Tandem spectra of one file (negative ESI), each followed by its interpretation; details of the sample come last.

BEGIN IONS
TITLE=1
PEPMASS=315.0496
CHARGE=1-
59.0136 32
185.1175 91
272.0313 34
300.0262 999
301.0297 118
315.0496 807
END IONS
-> Ion formula C16H11O7-; adduct and structure open. Likely class: Flavonoids. Observed at 231 s. Energy setting: 30.
Assigned peaks: 300.0262 = C15H8O7-•; 315.0496 = C16H11O7- precursor

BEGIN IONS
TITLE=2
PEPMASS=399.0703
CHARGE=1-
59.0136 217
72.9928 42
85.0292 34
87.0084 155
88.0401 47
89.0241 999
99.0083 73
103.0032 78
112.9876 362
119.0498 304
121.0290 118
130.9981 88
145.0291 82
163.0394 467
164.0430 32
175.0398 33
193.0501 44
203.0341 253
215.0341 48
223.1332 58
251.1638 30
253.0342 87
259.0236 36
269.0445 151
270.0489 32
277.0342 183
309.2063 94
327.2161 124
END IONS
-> C20H15O9-; most likely C20H16O9 as [M-H]-. No structure assigned. Observed at 232 s. Energy setting: 30.
Assigned peaks: 59.0136 = C2H3O2-; 72.9928 = C2HO3-; 87.0084 = C3H3O3-; 89.0241 = C3H5O3-; 99.0083 = C4H3O3-; 103.0032 = C3H3O4-; 112.9876 = C4HO4-; 119.0498 = C8H7O-; 121.0290 = C7H5O2-; 130.9981 = C4H3O5-; 145.0291 = C9H5O2-; 163.0394 = C9H7O3-; 193.0501 = C10H9O4-; 203.0341 = C11H7O4-; 215.0341 = C12H7O4-; 253.0342 = C11H9O7-; 269.0445 = C15H9O5-; 277.0342 = C13H9O7-

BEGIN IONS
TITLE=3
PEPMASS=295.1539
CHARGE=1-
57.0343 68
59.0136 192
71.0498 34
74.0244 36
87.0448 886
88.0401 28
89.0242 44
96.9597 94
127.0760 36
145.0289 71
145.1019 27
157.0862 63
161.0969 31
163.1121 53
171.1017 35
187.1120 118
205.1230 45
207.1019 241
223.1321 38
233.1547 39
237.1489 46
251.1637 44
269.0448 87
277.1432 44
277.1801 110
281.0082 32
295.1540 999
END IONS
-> Ion formula C16H23O5-; adduct and structure open. Observed at 227 s. Energy setting: 30.
Assigned peaks: 57.0343 = C3H5O-; 59.0136 = C2H3O2-; 87.0448 = C4H7O2-; 89.0242 = C3H5O3-; 127.0760 = C7H11O2-; 145.0289 = C9H5O2-; 157.0862 = C8H13O3-; 163.1121 = C11H15O-; 171.1017 = C9H15O3-; 187.1120 = C13H15O-; 205.1230 = C13H17O2- (C3H6O3 lost); 207.1019 = C12H15O3- (C4H8O2 lost); 223.1321 = C13H19O3- (C3H4O2 lost); 233.1547 = C15H21O2- (CH2O3 lost); 237.1489 = C14H21O3- (C2H2O2 lost); 251.1637 = C15H23O3- (CO2 lost); 277.1432 = C16H21O4- (H2O lost); 295.1540 = C16H23O5- precursor

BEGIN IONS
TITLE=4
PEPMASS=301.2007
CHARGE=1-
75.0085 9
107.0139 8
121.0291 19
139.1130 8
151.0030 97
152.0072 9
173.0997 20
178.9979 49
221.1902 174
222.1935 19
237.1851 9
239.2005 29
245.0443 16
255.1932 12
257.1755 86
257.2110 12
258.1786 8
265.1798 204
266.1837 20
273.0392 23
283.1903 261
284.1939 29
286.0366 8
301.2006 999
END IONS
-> Ion formula C16H29O5-; adduct and structure open. Observed at 230 s. Energy setting: 30.
Assigned peaks: 121.0291 = C7H5O2-; 221.1902 = C15H25O- (CH4O4 lost); 239.2005 = C15H27O2- (CH2O3 lost); 257.1755 = C14H25O4- (C2H4O lost); 257.2110 = C15H29O3- (CO2 lost); 265.1798 = C16H25O3- (2 H2O lost); 283.1903 = C16H27O4- (H2O lost); 301.2006 = C16H29O5- precursor

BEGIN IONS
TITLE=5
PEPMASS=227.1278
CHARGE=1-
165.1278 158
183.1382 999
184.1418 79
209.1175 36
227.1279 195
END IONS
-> Ion formula C12H19O4-; adduct and structure open. Observed at 227 s. Energy setting: 30.
Assigned peaks: 165.1278 = C11H17O- (CH2O3 lost); 183.1382 = C11H19O2- (CO2 lost); 227.1279 = C12H19O4- precursor

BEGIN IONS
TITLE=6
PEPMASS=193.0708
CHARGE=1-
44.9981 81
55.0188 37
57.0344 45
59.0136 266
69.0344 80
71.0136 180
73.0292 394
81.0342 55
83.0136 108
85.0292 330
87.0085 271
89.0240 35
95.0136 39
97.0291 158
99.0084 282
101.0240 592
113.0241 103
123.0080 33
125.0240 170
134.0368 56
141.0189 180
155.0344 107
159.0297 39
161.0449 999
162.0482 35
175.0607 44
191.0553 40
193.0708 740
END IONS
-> C7H14O6, [M-H]-: Quebrachitol or an isomer (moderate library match). COC1C(O)C(O)C(O)C(O)C1O Stereochemistry is not determined. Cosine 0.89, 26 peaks. Observed at 231 s. Energy setting: 30.
Assigned peaks: 55.0188 = C3H3O-; 57.0344 = C3H5O-; 59.0136 = C2H3O2-; 69.0344 = C4H5O-; 71.0136 = C3H3O2-; 73.0292 = C3H5O2-; 81.0342 = C5H5O-; 83.0136 = C4H3O2-; 85.0292 = C4H5O2-; 87.0085 = C3H3O3-; 95.0136 = C5H3O2- (C2H10O4 lost); 97.0291 = C5H5O2- (C2H8O4 lost); 99.0084 = C4H3O3- (C3H10O3 lost); 101.0240 = C4H5O3- (C3H8O3 lost); 113.0241 = C5H5O3- (C2H8O3 lost); 125.0240 = C6H5O3- (CH8O3 lost); 141.0189 = C6H5O4- (CH8O2 lost); 159.0297 = C6H7O5- (CH6O lost); 161.0449 = C6H9O5- (CH4O lost); 175.0607 = C7H11O5- (H2O lost); 193.0708 = C7H13O6- precursor

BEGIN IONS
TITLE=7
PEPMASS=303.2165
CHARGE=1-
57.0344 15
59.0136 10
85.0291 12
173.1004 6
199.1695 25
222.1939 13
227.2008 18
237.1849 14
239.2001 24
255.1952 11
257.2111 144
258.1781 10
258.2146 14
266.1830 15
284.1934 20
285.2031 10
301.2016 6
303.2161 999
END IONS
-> Ion formula C16H31O5-; adduct and structure open. Observed at 231 s. Energy setting: 30.
Assigned peaks: 57.0344 = C3H5O-; 59.0136 = C2H3O2-; 85.0291 = C4H5O2-; 199.1695 = C12H23O2-; 227.2008 = C14H27O2- (C2H4O3 lost); 237.1849 = C15H25O2- (CH6O3 lost); 239.2001 = C15H27O2- (CH2O2 + H2O lost); 255.1952 = C15H27O3- (CH4O2 lost); 257.2111 = C15H29O3- (CH2O2 lost); 303.2161 = C16H31O5- precursor

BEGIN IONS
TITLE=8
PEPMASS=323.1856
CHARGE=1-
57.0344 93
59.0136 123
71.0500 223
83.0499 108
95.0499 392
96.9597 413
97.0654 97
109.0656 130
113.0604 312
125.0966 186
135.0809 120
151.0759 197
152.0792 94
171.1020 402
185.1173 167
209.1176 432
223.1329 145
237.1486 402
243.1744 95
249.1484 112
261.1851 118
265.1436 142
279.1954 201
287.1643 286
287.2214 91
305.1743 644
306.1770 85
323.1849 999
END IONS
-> Ion formula C18H27O5-; adduct and structure open. Observed at 232 s. Energy setting: 30.
Assigned peaks: 57.0344 = C3H5O-; 59.0136 = C2H3O2-; 71.0500 = C4H7O-; 83.0499 = C5H7O-; 95.0499 = C6H7O-; 97.0654 = C6H9O-; 109.0656 = C7H9O-; 113.0604 = C6H9O2-; 125.0966 = C8H13O-; 135.0809 = C9H11O-; 151.0759 = C9H11O2-; 171.1020 = C9H15O3-; 185.1173 = C10H17O3-; 209.1176 = C12H17O3-; 223.1329 = C13H19O3-; 237.1486 = C14H21O3- (C4H6O2 lost); 243.1744 = C17H23O- (CH4O4 lost); 249.1484 = C15H21O3- (C3H6O2 lost); 261.1851 = C17H25O2- (CH2O3 lost); 265.1436 = C15H21O4- (C3H6O lost); 279.1954 = C17H27O3- (CO2 lost); 287.1643 = C18H23O3- (2 H2O lost); 305.1743 = C18H25O4- (H2O lost); 323.1849 = C18H27O5- precursor

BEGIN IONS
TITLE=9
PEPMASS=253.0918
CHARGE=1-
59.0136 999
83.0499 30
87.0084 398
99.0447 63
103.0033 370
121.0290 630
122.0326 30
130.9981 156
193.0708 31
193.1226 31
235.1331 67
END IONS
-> Ion formula C9H17O8-; adduct and structure open. Observed at 231 s. Energy setting: 30.
Ranked candidates for C7H14O6 [M+CH3COO]-: Quebrachitol, COC1C(O)C(O)C(O)C(O)C1O, p=0.10; Methyl beta-galactoside, COC1OC(CO)C(O)C(O)C1O, p=0.04; not listed, p=0.86
Assigned peaks: 59.0136 = C2H3O2-; 87.0084 = C3H3O3-; 99.0447 = C5H7O2-; 103.0033 = C3H3O4-; 121.0290 = C7H5O2-; 130.9981 = C4H3O5-

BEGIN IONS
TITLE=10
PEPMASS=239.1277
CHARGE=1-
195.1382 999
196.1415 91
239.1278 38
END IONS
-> C13H19O4-; most likely C13H20O4 as [M-H]-. No structure assigned. Observed at 233 s. Energy setting: 30.
Assigned peaks: 195.1382 = C12H19O2- (CO2 lost); 239.1278 = C13H19O4- precursor

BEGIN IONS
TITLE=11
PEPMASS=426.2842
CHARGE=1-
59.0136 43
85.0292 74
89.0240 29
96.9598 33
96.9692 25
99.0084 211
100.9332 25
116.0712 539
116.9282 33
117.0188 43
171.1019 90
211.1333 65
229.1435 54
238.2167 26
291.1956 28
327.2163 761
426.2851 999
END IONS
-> Ion formula C23H40NO6-; adduct and structure open. Observed at 228 s. Energy setting: 30.
Assigned peaks: 59.0136 = C2H3O2-; 85.0292 = C4H5O2-; 99.0084 = C4H3O3-; 116.0712 = C5H10NO2-; 117.0188 = C4H5O4-; 171.1019 = C9H15O3-; 211.1333 = C12H19O3-; 229.1435 = C12H21O4-; 327.2163 = C18H31O5- (C5H9NO lost); 426.2851 = C23H40NO6- precursor

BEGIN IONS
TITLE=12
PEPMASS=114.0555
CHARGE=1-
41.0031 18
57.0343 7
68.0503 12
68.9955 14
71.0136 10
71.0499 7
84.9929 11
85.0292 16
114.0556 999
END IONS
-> Ion formula C5H8NO2-; adduct and structure open. Observed at 228 s. Energy setting: 30.
Assigned peaks: 41.0031 = C2HO- (C3H7NO lost); 57.0343 = C3H5O- (C2H3NO lost); 68.0503 = C4H6N- (CH2O2 lost); 71.0136 = C3H3O2- (C2H5N lost); 71.0499 = C4H7O- (HNCO lost); 85.0292 = C4H5O2- (CH3N lost); 114.0556 = C5H8NO2- precursor

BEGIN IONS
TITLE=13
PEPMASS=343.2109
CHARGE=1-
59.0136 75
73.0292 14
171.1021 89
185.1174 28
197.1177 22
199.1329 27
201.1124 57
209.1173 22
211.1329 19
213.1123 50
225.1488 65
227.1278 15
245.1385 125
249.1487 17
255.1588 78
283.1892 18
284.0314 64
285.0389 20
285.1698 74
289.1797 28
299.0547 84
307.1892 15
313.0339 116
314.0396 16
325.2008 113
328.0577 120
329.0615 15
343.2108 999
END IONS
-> Ion formula C18H31O6-; adduct and structure open. Observed at 229 s. Energy setting: 30.
Assigned peaks: 59.0136 = C2H3O2-; 73.0292 = C3H5O2-; 171.1021 = C9H15O3-; 185.1174 = C10H17O3-; 197.1177 = C11H17O3-; 199.1329 = C11H19O3-; 201.1124 = C10H17O4-; 209.1173 = C12H17O3-; 211.1329 = C12H19O3-; 213.1123 = C11H17O4-; 225.1488 = C13H21O3-; 227.1278 = C12H19O4-; 245.1385 = C12H21O5- (C6H10O lost); 249.1487 = C15H21O3- (C3H10O3 lost); 255.1588 = C14H23O4- (C4H8O2 lost); 285.1698 = C15H25O5- (C3H6O lost); 289.1797 = C18H25O3- (3 H2O lost); 307.1892 = C18H27O4- (2 H2O lost); 325.2008 = C18H29O5- (H2O lost); 343.2108 = C18H31O6- precursor

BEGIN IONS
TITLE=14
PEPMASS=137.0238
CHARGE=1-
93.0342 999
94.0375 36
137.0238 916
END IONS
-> C7H5O3-; most likely C7H6O3 as [M-H]-. No structure assigned. Observed at 229 s. Energy setting: 30.
Ranked candidates for C7H6O3 [M-H]-: 4-Hydroxybenzoic acid, O=C(O)c1ccc(O)cc1, p=0.12; Salicylic acid, O=C(O)c1ccccc1O, p=0.12; 3-oxocyclohexa-1,4-diene-1-carboxylic acid, O=C1C=CCC(C(=O)O)=C1, p=0.03; not listed, p=0.73
Assigned peaks: 93.0342 = C6H5O- (CO2 lost); 137.0238 = C7H5O3- precursor

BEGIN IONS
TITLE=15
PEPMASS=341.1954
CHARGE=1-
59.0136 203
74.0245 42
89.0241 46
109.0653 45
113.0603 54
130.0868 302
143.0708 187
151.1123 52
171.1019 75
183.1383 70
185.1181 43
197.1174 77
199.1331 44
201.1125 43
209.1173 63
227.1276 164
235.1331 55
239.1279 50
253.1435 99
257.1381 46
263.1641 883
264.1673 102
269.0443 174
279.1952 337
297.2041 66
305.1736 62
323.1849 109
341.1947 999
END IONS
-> C18H29O6-; most likely C18H30O6 as [M-H]-. No structure assigned. Observed at 226 s. Energy setting: 30.
Assigned peaks: 59.0136 = C2H3O2-; 89.0241 = C3H5O3-; 109.0653 = C7H9O-; 113.0603 = C6H9O2-; 143.0708 = C7H11O3-; 151.1123 = C10H15O-; 171.1019 = C9H15O3-; 183.1383 = C11H19O2-; 185.1181 = C10H17O3-; 197.1174 = C11H17O3-; 199.1331 = C11H19O3-; 201.1125 = C10H17O4-; 209.1173 = C12H17O3-; 227.1276 = C12H19O4-; 235.1331 = C14H19O3-; 239.1279 = C13H19O4-; 253.1435 = C14H21O4- (C4H8O2 lost); 257.1381 = C13H21O5- (C5H8O lost); 263.1641 = C16H23O3- (C2H6O3 lost); 279.1952 = C17H27O3- (CH2O3 lost); 305.1736 = C18H25O4- (2 H2O lost); 323.1849 = C18H27O5- (H2O lost); 341.1947 = C18H29O6- precursor

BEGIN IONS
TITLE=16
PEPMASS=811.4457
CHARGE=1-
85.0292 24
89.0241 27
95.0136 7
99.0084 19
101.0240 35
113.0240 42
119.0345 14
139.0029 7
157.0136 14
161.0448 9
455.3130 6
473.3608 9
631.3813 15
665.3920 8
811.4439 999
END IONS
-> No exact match. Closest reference: Zingibroside R1, CC1(C)CCC2(C(=O)O)CCC3(C)C(=CCC4C5(C)CCC(OC6OC(C(=O)O)C(O)C(O)C6OC6OC(CO)C(O)C(O)C6O)C(C)(C)C5CCC43C)C2C1 ([M-H]- 793.4380), shifted by +18.0106 (+H2O). That gives C42H67O15-. The link is tentative. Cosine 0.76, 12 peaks. Observed at 231 s. Energy setting: 30.
Assigned peaks: 85.0292 = C4H5O2-; 89.0241 = C3H5O3-; 95.0136 = C5H3O2-; 99.0084 = C4H3O3-; 101.0240 = C4H5O3-; 113.0240 = C5H5O3-; 119.0345 = C4H7O4-; 157.0136 = C6H5O5-; 161.0448 = C6H9O5-; 473.3608 = C30H49O4-; 631.3813 = C36H55O9-; 811.4439 = C42H67O15- precursor

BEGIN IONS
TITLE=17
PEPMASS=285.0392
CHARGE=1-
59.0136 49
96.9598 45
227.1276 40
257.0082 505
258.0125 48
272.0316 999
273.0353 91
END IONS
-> Ion formula C15H9O6-; adduct and structure open. Observed at 226 s. Energy setting: 30.
Assigned peaks: 272.0316 = C14H8O6-•

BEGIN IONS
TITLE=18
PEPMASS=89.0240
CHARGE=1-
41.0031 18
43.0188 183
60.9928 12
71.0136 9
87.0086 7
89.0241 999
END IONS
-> Ion formula C3H5O3-; adduct and structure open. May be an in-source fragment. Observed at 232 s. Energy setting: 30.
Assigned peaks: 41.0031 = C2HO- (CH4O2 lost); 43.0188 = C2H3O- (CH2O2 lost); 60.9928 = CHO3- (C2H4 lost); 71.0136 = C3H3O2- (H2O lost); 89.0241 = C3H5O3- precursor

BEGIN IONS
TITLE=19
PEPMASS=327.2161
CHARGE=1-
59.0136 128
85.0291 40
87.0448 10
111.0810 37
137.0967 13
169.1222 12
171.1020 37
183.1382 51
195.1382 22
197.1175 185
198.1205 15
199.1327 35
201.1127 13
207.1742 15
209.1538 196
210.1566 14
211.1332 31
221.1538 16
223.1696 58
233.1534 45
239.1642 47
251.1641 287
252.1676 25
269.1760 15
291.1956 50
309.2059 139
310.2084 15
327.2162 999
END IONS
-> Ion formula C18H31O5-; adduct and structure open. Observed at 228 s. Energy setting: 30.
Assigned peaks: 59.0136 = C2H3O2-; 85.0291 = C4H5O2-; 111.0810 = C7H11O-; 137.0967 = C9H13O-; 169.1222 = C10H17O2-; 171.1020 = C9H15O3-; 183.1382 = C11H19O2-; 195.1382 = C12H19O2-; 197.1175 = C11H17O3-; 199.1327 = C11H19O3-; 201.1127 = C10H17O4-; 207.1742 = C14H23O-; 209.1538 = C13H21O2-; 211.1332 = C12H19O3-; 221.1538 = C14H21O2-; 223.1696 = C14H23O2-; 233.1534 = C15H21O2- (C3H10O3 lost); 239.1642 = C14H23O3- (C4H8O2 lost); 251.1641 = C15H23O3- (C3H8O2 lost); 291.1956 = C18H27O3- (2 H2O lost); 309.2059 = C18H29O4- (H2O lost); 327.2162 = C18H31O5- precursor

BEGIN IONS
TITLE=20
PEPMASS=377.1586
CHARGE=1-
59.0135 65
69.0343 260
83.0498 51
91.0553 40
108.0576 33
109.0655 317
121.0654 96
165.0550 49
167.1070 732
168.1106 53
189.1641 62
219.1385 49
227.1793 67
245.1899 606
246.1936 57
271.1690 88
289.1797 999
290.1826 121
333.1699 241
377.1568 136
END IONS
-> C20H25O7-; most likely C20H26O7 as [M-H]-. No structure assigned. Observed at 231 s. Energy setting: 30.
Assigned peaks: 59.0135 = C2H3O2-; 69.0343 = C4H5O-; 83.0498 = C5H7O-; 91.0553 = C7H7-; 109.0655 = C7H9O-; 121.0654 = C8H9O-; 165.0550 = C9H9O3-; 167.1070 = C10H15O2-; 189.1641 = C14H21-; 219.1385 = C14H19O2-; 227.1793 = C17H23-; 245.1899 = C17H25O-; 271.1690 = C18H23O2-; 289.1797 = C18H25O3- (C2O4 lost); 333.1699 = C19H25O5- (CO2 lost); 377.1568 = C20H25O7- precursor

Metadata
Sample origin: Medicago sativa (alfalfa silage)
MS platform: Thermo Orbitrap Exploris 120
Preparation in this study: Freeze-dried silage extracted with methanol:acetonitrile:water (2:2:1) with internal standards, sonicated. Kinetex C18 UPLC, Orbitrap Exploris 120, positive and negative ESI, data-dependent MS/MS.
Method: negative mode
Material: alfalfa silage
Treatment: no inoculation (water spray control)
Run details: sample source: CK Silage; factor: No inoculation
Dataset: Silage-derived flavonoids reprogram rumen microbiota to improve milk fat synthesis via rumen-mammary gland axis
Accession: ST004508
